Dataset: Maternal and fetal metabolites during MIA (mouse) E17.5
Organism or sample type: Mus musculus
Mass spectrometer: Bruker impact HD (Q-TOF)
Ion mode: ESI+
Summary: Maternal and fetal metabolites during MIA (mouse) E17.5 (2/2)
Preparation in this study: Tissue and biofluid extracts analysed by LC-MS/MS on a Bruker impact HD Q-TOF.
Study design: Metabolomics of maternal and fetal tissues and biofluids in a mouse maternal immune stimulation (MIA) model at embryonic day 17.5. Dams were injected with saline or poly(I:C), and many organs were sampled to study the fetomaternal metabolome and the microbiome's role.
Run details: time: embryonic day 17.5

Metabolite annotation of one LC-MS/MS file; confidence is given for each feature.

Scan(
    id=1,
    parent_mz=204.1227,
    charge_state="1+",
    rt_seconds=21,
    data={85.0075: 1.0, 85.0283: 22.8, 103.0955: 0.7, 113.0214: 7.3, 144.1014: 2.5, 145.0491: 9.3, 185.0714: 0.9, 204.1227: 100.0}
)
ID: Composition C9H18NO4+; not identified further. (p = 1.00)

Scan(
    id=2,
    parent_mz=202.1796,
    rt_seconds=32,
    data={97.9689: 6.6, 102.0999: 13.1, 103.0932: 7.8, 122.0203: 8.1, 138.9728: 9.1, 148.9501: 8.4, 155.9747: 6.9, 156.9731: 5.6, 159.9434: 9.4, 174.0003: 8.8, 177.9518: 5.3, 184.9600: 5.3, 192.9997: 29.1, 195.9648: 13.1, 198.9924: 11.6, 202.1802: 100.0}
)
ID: No confident match or formula.

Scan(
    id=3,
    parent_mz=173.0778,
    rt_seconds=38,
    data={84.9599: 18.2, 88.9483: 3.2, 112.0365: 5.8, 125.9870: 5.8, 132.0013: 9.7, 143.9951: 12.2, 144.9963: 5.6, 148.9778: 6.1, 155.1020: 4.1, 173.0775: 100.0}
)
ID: Not annotated.

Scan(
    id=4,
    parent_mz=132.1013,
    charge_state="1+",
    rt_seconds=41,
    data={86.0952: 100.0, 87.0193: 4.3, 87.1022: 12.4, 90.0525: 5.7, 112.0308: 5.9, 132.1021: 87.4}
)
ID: Ion C6H14NO2+, likely [M+H]+ of C6H13NO2; structure open. Class: Carboxylic acids and derivatives. (p = 0.96).
Ranked candidates for C6H13NO2 [M+H]+: Leucine, CC(C)CC(N)C(=O)O, p=30% | not listed, p=70%

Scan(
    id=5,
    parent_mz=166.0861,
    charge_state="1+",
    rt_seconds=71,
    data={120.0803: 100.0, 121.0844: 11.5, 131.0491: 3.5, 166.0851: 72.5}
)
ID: [M+H]+ of C9H11NO2: Phenylalanine, NC(Cc1ccccc1)C(=O)O. Class: Carboxylic acids and derivatives. (p = 0.93).
Ranked candidates for C9H11NO2 [M+H]+: Phenylalanine, NC(Cc1ccccc1)C(=O)O, p=93% | not listed, p=7%

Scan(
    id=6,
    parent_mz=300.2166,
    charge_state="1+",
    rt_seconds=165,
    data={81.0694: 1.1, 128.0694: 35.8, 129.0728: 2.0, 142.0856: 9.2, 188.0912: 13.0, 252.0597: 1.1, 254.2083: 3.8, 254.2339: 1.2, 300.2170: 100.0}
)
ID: Ion C16H30NO4+, likely [M+H]+ of C16H29NO4; structure open. Class: Carboxylic acids and derivatives. (p = 0.95).
Ranked candidates for C16H29NO4 [M+H]+: 4-(2-ethylhexoxy)-4-oxo-2-pyrrolidin-1-ylbutanoic acid, CCCCC(CC)COC(=O)CC(C(=O)O)N1CCCC1, p=22% | CCCCC(CC)COC(=O)CCN1CCCC1C(=O)O (in silico), p=8% | not listed, p=70%

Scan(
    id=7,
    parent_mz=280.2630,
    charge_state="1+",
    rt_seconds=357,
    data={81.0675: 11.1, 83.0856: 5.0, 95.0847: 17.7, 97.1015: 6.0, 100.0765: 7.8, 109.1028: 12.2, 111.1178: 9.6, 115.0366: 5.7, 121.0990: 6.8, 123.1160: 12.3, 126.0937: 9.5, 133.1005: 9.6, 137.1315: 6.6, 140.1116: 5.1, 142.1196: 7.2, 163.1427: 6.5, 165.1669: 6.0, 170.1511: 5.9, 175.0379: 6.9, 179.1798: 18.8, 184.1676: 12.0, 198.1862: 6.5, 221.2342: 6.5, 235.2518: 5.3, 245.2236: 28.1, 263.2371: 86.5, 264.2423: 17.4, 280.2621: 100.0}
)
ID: Composition C18H34NO+; not identified further. (p = 0.93)

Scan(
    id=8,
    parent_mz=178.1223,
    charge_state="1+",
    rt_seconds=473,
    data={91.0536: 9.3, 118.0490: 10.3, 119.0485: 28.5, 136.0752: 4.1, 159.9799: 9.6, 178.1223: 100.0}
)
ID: Ion C11H16NO+, likely [M+H]+ of C11H15NO; structure open. (p = 0.93)
